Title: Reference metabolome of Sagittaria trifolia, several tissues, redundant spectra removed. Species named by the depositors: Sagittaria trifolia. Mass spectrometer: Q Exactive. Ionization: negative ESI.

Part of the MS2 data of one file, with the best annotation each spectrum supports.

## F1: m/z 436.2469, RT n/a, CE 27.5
**s > 30 %** 239.202 [C15H27O2-]
**m 5–30 %** 78.959 [O3P-]; 196.038 [C5H11NO5P-]; 240.206; 436.247 [C20H39NO7P- precursor]
**w ≤ 5 %** 59.014; 61.988; 126.905; 140.012 [C2H7NO4P-]; 214.049
Level 3: LPE 15:1 | C20H40NO7P | [M-H]-.

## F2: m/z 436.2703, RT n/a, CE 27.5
**s > 30 %** 88.040 [C3H6NO2-]; 132.030 [C4H6NO4-]; 436.270 [C24H38NO6- precursor]
**m 5–30 %** 61.988; 71.014 [C3H3O2-]; 115.004 [C4H3O4-]; 320.260 [C20H34NO2-]; 321.243 [C20H33O3-]; 392.284; 417.964
**w ≤ 5 %** 80.910; 367.727
Likely formula C24H39NO6 ([M-H]-, ion C24H38NO6-).

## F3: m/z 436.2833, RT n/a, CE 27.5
**s > 30 %** 78.959 [O3P-]; 436.283 [C21H43NO6P- precursor]
**m 5–30 %** 116.929; 118.900; 134.895; 140.012 [C2H7NO4P-]; 152.996 [C3H6O5P-]; 196.038 [C5H11NO5P-]; 239.238 [C16H31O-]
**w ≤ 5 %** 115.921; 119.908; 122.001; 187.040; 375.230
The ion is C21H43NO6P-. Class: Glycerophospholipids.

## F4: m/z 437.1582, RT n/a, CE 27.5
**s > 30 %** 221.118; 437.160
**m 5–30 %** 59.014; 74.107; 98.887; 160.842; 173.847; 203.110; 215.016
No annotation.

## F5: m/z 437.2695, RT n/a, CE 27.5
**s > 30 %** 117.035 [C8H5O-]; 319.228 [C20H31O3-]
**m 5–30 %** 91.055 [C7H7-]; 320.231; 437.270 [C28H37O4- precursor]
**w ≤ 5 %** 134.037; 135.045; 301.217 [C20H29O2-]
The ion is C28H37O4-. Class: Prenol lipids.

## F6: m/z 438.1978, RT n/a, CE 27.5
**s > 30 %** 249.134 [C11H21O6-]; 395.192 [C17H31O10- (HNCO lost)]
**m 5–30 %** 59.014 [C2H3O2-]; 71.014 [C3H3O2-]; 73.029 [C3H5O2-]; 83.014 [C4H3O2-]; 85.030 [C4H5O2-]; 89.024 [C3H5O3-]; 101.024 [C4H5O3-]; 113.024 [C5H5O3-]; 119.051 [C8H7O-]; 120.054; 318.171; 396.195
The ion is C18H32NO11-.

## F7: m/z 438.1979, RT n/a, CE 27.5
**s > 30 %** 101.024 [C4H5O3-]; 249.134 [C11H21O6-]; 395.192 [C17H31O10- (HNCO lost)]
**m 5–30 %** 59.014 [C2H3O2-]; 61.929; 71.014 [C3H3O2-]; 73.029 [C3H5O2-]; 83.014 [C4H3O2-]; 85.030 [C4H5O2-]; 113.025 [C5H5O3-]; 161.046 [C6H9O5-]; 298.099; 408.715; 432.048
The ion is C18H32NO11-.

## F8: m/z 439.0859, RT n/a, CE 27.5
**s > 30 %** 78.959 [O3P-]; 96.970 [H2O4P-]
**m 5–30 %** 59.014 [C2H3O2-]; 89.024 [C3H5O3-]; 341.109 [C12H21O11- (H3PO4 lost)]
**w ≤ 5 %** 71.014 [C3H3O2-]; 72.993; 87.009 [C3H3O3-]; 92.928; 94.925; 101.024; 108.902; 302.908; 439.085 [C12H24O15P- precursor]
Likely formula C12H25O15P ([M-H]-, ion C12H24O15P-).
Possible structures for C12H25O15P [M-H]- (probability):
  O=P(O)(O)OC(O)C(O)C(O)C(O)C(O)COC1OC(CO)C(O)C(O)C1O (in silico) (0.07)
  O=P(O)(O)OCC(O)C(O)C(O)C(O)C(O)OCC1OC(O)C(O)C(O)C1O (in silico) (0.03)
  other (0.90)
